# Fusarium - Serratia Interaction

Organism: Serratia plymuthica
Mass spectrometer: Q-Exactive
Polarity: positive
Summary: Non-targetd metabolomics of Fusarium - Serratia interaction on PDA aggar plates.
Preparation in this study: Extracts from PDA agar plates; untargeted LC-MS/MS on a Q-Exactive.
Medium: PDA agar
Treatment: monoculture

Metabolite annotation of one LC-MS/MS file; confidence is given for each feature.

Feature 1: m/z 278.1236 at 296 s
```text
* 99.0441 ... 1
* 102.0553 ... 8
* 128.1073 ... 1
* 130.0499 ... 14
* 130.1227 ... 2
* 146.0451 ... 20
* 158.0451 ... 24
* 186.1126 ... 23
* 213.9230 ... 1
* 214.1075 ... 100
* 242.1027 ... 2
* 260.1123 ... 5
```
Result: Ion C11H20NO7+, likely [M+H]+ of C11H19NO7; structure open.
Annotated peaks: 102.0553 C4H8NO2+ (C7H12O5 lost) | 130.0499 C5H8NO3+ (C6H12O4 lost) | 146.0451 C5H8NO4+ (C6H12O3 lost) | 158.0451 C6H8NO4+ (C5H12O3 lost) | 186.1126 C9H16NO3+ (C2H4O4 lost) | 214.1075 C10H16NO4+ (CH2O2 + H2O lost) | 260.1123 C11H18NO6+ (H2O lost)
Ranked candidates for C11H19NO7 [M+H]+: CC(C)CC(NC(C(=O)O)C(O)CC(=O)O)C(=O)O (in silico) (13%) | CC(C)CC(NC(CC(O)C(=O)O)C(=O)O)C(=O)O (in silico) (6%) | other (81%)

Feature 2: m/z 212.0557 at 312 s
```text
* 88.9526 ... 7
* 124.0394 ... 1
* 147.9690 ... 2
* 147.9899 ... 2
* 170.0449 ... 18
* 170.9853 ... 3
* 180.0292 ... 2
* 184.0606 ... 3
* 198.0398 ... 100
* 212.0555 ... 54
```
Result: Ion C9H10NO5+, likely [M+H]+ of C9H9NO5; structure open. Class: Pyridines and derivatives.
Annotated peaks: 170.0449 C7H8NO4+ (C2H2O lost) | 198.0398 C8H8NO5+ (CH2 lost) | 212.0555 C9H10NO5+ precursor
Ranked candidates for C9H9NO5 [M+H]+: dimethyl 3-hydroxypyridine-2,6-dicarboxylate, COC(=O)c1ccc(O)c(C(=O)OC)n1 (48%) | dimethyl 4-oxo-1H-pyridine-2,6-dicarboxylate, COC(=O)c1cc(=O)cc(C(=O)OC)[nH]1 (12%) | 2-[(6-methoxycarbonyl-3-pyridinyl)oxy]acetic acid, COC(=O)c1ccc(OCC(=O)O)cn1 (6%) | dimethyl 3-hydroxypyridine-2,5-dicarboxylate, COC(=O)c1cnc(C(=O)OC)c(O)c1 (4%) | 4-methoxy-6-methoxycarbonylpyridine-2-carboxylic acid, COC(=O)c1cc(OC)cc(C(=O)O)n1 (4%) | other (26%)

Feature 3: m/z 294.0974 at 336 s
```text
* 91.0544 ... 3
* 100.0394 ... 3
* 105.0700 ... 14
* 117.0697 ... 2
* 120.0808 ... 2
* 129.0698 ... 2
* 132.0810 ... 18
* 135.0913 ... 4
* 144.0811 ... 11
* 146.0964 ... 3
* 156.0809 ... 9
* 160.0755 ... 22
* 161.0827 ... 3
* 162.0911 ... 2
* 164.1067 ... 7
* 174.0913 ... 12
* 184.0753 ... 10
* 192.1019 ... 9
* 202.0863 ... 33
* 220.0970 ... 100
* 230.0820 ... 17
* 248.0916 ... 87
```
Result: Composition C14H16NO6+; not identified further. Class: Carboxylic acids and derivatives.
Annotated peaks: 105.0700 C8H9+ (C6H7NO6 lost) | 132.0810 C9H10N+ (C5H6O6 lost) | 144.0811 C10H10N+ (C4H6O6 lost) | 156.0809 C11H10N+ (C3H6O6 lost) | 160.0755 C10H10NO+ (C4H6O5 lost) | 164.1067 C10H14NO+ (C4H2O5 lost) | 174.0913 C11H12NO+ (C3H4O5 lost) | 184.0753 C12H10NO+ (C2H6O5 lost) | 192.1019 C11H14NO2+ (C3H2O4 lost) | 202.0863 C12H12NO2+ (C2H4O4 lost) | 220.0970 C12H14NO3+ (C2H2O3 lost) | 230.0820 C13H12NO3+ (CH2O2 + H2O lost) | 248.0916 C13H14NO4+ (CH2O2 lost)
